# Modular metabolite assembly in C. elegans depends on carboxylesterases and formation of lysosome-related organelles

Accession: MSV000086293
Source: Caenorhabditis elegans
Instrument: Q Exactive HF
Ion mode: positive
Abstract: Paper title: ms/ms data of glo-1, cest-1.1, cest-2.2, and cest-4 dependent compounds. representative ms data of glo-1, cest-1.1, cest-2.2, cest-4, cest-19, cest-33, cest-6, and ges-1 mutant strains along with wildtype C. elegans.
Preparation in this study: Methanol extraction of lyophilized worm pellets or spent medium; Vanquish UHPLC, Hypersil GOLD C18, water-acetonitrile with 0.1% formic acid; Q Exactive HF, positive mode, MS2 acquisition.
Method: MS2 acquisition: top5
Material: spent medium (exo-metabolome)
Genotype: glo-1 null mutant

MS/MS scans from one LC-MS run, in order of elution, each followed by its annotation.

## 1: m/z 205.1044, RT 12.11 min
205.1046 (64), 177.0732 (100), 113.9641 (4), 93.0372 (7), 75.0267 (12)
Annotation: No annotation.

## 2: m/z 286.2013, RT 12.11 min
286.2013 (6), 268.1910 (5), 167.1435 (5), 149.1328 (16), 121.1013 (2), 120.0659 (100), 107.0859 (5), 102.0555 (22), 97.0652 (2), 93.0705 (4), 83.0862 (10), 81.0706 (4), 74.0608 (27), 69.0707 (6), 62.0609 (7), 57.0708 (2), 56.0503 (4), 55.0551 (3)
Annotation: Ion formula C15H28NO4+; adduct and structure open. (p = 0.99).
Assigned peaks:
  m/z 56.0503 C3H6N+
  m/z 62.0609 C2H8NO+
  m/z 69.0707 C5H9+
  m/z 74.0608 C3H8NO+
  m/z 83.0862 C6H11+
  m/z 102.0555 C4H8NO2+
  m/z 107.0859 C8H11+
  m/z 120.0659 C4H10NO3+
  m/z 149.1328 C11H17+
  m/z 167.1435 C11H19O+
  m/z 268.1910 C15H26NO3+ (H2O lost)
  m/z 286.2013 C15H28NO4+ precursor

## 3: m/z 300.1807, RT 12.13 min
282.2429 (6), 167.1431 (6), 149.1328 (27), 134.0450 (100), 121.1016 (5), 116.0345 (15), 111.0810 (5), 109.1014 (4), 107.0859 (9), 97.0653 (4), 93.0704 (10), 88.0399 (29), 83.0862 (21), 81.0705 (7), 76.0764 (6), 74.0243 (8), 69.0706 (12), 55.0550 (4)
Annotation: Ion formula C15H26NO5+; adduct and structure open. (p = 1.00).
Assigned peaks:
  m/z 55.0550 C4H7+
  m/z 69.0706 C5H9+
  m/z 74.0243 C2H4NO2+
  m/z 76.0764 C3H10NO+
  m/z 81.0705 C6H9+
  m/z 83.0862 C6H11+
  m/z 88.0399 C3H6NO2+
  m/z 93.0704 C7H9+
  m/z 97.0653 C6H9O+
  m/z 107.0859 C8H11+
  m/z 109.1014 C8H13+
  m/z 111.0810 C7H11O+
  m/z 116.0345 C4H6NO3+
  m/z 121.1016 C9H13+
  m/z 134.0450 C4H8NO4+
  m/z 149.1328 C11H17+
  m/z 167.1431 C11H19O+

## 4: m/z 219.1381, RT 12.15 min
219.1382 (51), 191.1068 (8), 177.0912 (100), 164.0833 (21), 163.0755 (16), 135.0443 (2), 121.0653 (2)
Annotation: Ion formula C14H19O2+; adduct and structure open. (p = 0.99).
Assigned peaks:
  m/z 163.0755 C10H11O2+ (C4H8 lost)
  m/z 164.0833 C10H12O2+•
  m/z 177.0912 C11H13O2+ (C3H6 lost)
  m/z 191.1068 C12H15O2+ (C2H4 lost)
  m/z 219.1382 C14H19O2+ precursor
Structure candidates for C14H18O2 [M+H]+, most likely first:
  2,2,7,7-tetramethyl-3,6-dihydrofuro[3,2-g][1]benzofuran, CC1(C)Cc2ccc3c(c2O1)OC(C)(C)C3, p=0.12
  3,8-dimethyl-2,3,4,7,8,9-hexahydropyrano[2,3-g]chromene, CC1COc2cc3c(cc2C1)OCC(C)C3, p=0.05
  2,2-dimethyl-7-(2-methylprop-2-enoxy)-3H-1-benzofuran, C=C(C)COc1cccc2c1OC(C)(C)C2, p=0.04
  something else, p=0.79

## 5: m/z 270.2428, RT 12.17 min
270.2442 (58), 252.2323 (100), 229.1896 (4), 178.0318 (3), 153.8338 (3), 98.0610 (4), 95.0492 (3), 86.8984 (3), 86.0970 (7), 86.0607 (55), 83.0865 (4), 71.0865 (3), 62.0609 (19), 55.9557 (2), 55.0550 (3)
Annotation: Ion formula C16H32NO2+; adduct and structure open. (p = 0.98).
Assigned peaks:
  m/z 62.0609 C2H8NO+
  m/z 86.0607 C4H8NO+
  m/z 86.0970 C5H12N+
  m/z 98.0610 C5H8NO+
  m/z 252.2323 C16H30NO+ (H2O lost)
  m/z 270.2442 C16H32NO2+ precursor

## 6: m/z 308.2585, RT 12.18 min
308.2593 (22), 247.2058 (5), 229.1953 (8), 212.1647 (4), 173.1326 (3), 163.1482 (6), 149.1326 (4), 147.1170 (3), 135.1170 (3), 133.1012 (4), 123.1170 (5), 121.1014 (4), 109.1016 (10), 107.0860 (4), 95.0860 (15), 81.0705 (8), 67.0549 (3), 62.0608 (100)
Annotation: Lipid: NAE 17:3 (C19H33NO2, [M+H]+).
Assigned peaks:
  m/z 62.0608 C2H8NO+
  m/z 81.0705 C6H9+
  m/z 95.0860 C7H11+
  m/z 107.0860 C8H11+
  m/z 109.1016 C8H13+
  m/z 121.1014 C9H13+
  m/z 123.1170 C9H15+
  m/z 163.1482 C12H19+
  m/z 229.1953 C17H25+ (C2H9NO2 lost)
  m/z 247.2058 C17H27O+ (C2H7NO lost)
  m/z 308.2593 C19H34NO2+ precursor

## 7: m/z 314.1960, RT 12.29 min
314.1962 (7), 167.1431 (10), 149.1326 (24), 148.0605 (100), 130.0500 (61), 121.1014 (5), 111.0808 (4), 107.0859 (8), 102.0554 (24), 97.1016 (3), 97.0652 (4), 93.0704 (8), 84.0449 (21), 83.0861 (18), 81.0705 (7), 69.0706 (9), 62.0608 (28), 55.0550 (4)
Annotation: Ion formula C16H28NO5+; adduct and structure open. (p = 0.99).
Assigned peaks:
  m/z 62.0608 C2H8NO+
  m/z 69.0706 C5H9+
  m/z 81.0705 C6H9+
  m/z 83.0861 C6H11+
  m/z 84.0449 C4H6NO+
  m/z 93.0704 C7H9+
  m/z 102.0554 C4H8NO2+
  m/z 107.0859 C8H11+
  m/z 121.1014 C9H13+
  m/z 130.0500 C5H8NO3+
  m/z 148.0605 C5H10NO4+
  m/z 149.1326 C11H17+
  m/z 167.1431 C11H19O+
  m/z 314.1962 C16H28NO5+ precursor

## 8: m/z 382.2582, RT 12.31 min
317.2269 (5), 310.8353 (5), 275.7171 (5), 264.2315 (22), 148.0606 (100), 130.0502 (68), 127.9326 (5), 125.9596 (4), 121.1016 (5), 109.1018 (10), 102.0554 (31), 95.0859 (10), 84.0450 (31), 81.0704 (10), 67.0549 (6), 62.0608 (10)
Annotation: Ion C21H36NO5+, likely [M+H]+ of C21H35NO5; structure open. (p = 0.90).
Assigned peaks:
  m/z 62.0608 C2H8NO+
  m/z 67.0549 C5H7+
  m/z 81.0704 C6H9+
  m/z 84.0450 C4H6NO+
  m/z 95.0859 C7H11+
  m/z 102.0554 C4H8NO2+
  m/z 109.1018 C8H13+
  m/z 121.1016 C9H13+
  m/z 130.0502 C5H8NO3+
  m/z 148.0606 C5H10NO4+

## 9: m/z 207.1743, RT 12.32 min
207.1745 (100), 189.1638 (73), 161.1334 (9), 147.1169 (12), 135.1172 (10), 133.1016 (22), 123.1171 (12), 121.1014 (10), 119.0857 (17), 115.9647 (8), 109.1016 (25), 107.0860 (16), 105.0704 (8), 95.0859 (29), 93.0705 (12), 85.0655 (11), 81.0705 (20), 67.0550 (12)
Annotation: Ion formula C14H23O+; adduct and structure open. (p = 1.00).
Assigned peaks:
  m/z 67.0550 C5H7+
  m/z 81.0705 C6H9+
  m/z 85.0655 C5H9O+
  m/z 93.0705 C7H9+
  m/z 95.0859 C7H11+
  m/z 105.0704 C8H9+
  m/z 107.0860 C8H11+
  m/z 109.1016 C8H13+ (C6H10O lost)
  m/z 119.0857 C9H11+ (C5H12O lost)
  m/z 121.1014 C9H13+ (C5H10O lost)
  m/z 123.1171 C9H15+ (C5H8O lost)
  m/z 133.1016 C10H13+ (C4H10O lost)
  m/z 135.1172 C10H15+ (C4H8O lost)
  m/z 147.1169 C11H15+ (C3H8O lost)
  m/z 161.1334 C12H17+ (C2H6O lost)
  m/z 189.1638 C14H21+ (H2O lost)
  m/z 207.1745 C14H23O+ precursor

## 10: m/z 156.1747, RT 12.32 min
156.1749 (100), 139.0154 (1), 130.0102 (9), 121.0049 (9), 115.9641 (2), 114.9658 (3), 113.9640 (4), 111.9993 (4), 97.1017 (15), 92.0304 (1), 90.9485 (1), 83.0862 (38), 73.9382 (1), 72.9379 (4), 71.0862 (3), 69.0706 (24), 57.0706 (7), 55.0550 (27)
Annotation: Ion formula C10H22N+; adduct and structure open. (p = 1.00).
Assigned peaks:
  m/z 55.0550 C4H7+
  m/z 57.0706 C4H9+ (C6H13N lost)
  m/z 69.0706 C5H9+ (C5H13N lost)
  m/z 71.0862 C5H11+ (C5H11N lost)
  m/z 83.0862 C6H11+ (C4H11N lost)
  m/z 97.1017 C7H13+ (C3H9N lost)
  m/z 156.1749 C10H22N+ precursor

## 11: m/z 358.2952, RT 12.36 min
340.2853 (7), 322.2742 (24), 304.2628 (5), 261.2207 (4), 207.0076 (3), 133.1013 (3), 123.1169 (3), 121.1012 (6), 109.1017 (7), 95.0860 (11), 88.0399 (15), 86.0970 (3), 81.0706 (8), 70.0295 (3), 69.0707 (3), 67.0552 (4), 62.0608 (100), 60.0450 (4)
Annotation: Ion formula C20H40NO4+; adduct and structure open. Likely class: Organonitrogen compounds. (p = 0.99).
Assigned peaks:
  m/z 62.0608 C2H8NO+
  m/z 81.0706 C6H9+
  m/z 88.0399 C3H6NO2+
  m/z 95.0860 C7H11+
  m/z 109.1017 C8H13+
  m/z 121.1012 C9H13+
  m/z 340.2853 C20H38NO3+ (H2O lost)

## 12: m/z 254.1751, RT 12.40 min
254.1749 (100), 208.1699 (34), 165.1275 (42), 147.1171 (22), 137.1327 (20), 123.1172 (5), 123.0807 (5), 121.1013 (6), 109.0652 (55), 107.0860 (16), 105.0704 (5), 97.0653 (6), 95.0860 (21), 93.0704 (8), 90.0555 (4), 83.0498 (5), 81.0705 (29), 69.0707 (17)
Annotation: Ion formula C14H24NO3+; adduct and structure open. (p = 1.00).
Assigned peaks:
  m/z 69.0707 C5H9+
  m/z 81.0705 C6H9+
  m/z 83.0498 C5H7O+
  m/z 90.0555 C3H8NO2+
  m/z 93.0704 C7H9+
  m/z 95.0860 C7H11+
  m/z 97.0653 C6H9O+
  m/z 105.0704 C8H9+
  m/z 107.0860 C8H11+
  m/z 109.0652 C7H9O+
  m/z 121.1013 C9H13+
  m/z 123.0807 C8H11O+
  m/z 123.1172 C9H15+
  m/z 137.1327 C10H17+
  m/z 147.1171 C11H15+
  m/z 165.1275 C11H17O+ (C3H7NO2 lost)
  m/z 208.1699 C13H22NO+ (CH2O2 lost)
  m/z 254.1749 C14H24NO3+ precursor
